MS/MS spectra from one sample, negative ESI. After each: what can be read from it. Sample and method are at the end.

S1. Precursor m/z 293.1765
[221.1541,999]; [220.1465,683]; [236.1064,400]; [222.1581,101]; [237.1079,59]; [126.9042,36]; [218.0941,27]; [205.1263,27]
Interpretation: The ion is C17H25O4-. RT 331 s.
Assigned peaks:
- 220.1465 C14H20O2-•
- 221.1541 C14H21O2- loss of C3H4O2
- 236.1064 C13H16O4-•

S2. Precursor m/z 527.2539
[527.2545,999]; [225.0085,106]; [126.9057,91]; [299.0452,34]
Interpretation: [M-H]- of SQMG 14:0, C23H44O11S. RT 395 s.
Assigned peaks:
- 225.0085 C6H9O7S-
- 299.0452 C9H15O9S-
- 527.2545 C23H43O11S- precursor

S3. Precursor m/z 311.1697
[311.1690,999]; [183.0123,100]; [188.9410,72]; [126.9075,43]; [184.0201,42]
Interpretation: Likely formula C17H28O3S ([M-H]-, ion C17H27O3S-). Likely class: Benzene and substituted derivatives. RT 415 s.
Assigned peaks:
- 183.0123 C8H7O3S-
- 184.0201 C8H8O3S-•
- 311.1690 C17H27O3S- precursor

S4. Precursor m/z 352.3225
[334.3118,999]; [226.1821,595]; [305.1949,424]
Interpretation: The ion is C22H42NO2-. RT 527 s.
Assigned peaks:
- 226.1821 C13H24NO2-
- 334.3118 C22H40NO- loss of H2O

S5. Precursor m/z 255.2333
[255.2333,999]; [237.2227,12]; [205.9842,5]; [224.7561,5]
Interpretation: The ion is C16H31O2-. RT 534 s.
Assigned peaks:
- 237.2227 C16H29O- loss of H2O
- 255.2333 C16H31O2- precursor

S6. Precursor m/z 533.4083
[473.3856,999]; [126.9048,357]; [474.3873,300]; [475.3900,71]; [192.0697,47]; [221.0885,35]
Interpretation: Unknown. RT 569 s.

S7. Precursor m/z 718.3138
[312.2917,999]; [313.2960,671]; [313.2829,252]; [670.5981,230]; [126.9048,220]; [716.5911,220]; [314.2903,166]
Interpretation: Ion C35H41FN9O7-; neutral C35H42FN9O7, RDBE 19; structure open. RT 620 s.

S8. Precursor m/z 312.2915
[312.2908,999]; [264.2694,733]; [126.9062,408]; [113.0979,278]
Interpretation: The ion is C19H38NO2-. RT 631 s.
Assigned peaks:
- 113.0979 C7H13O-
- 264.2694 C18H34N- loss of CH4O2
- 312.2908 C19H38NO2- precursor

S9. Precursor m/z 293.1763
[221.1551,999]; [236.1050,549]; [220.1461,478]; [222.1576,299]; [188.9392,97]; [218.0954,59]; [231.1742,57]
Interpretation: The ion is C17H25O4-. RT 827 s.
Assigned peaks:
- 220.1461 C14H20O2-•
- 221.1551 C14H21O2- loss of C3H4O2
- 236.1050 C13H16O4-•

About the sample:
Organism or sample type: Asparagopsis taxiformis
Acquired on: Bruker timsTOF
Preparation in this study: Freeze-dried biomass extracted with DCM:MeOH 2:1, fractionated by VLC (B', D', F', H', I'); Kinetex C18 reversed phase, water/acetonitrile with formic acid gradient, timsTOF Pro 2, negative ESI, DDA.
Material: gametophyte thalli
Extract: crude extract
Time: Fall
Sampling year: 2022
Data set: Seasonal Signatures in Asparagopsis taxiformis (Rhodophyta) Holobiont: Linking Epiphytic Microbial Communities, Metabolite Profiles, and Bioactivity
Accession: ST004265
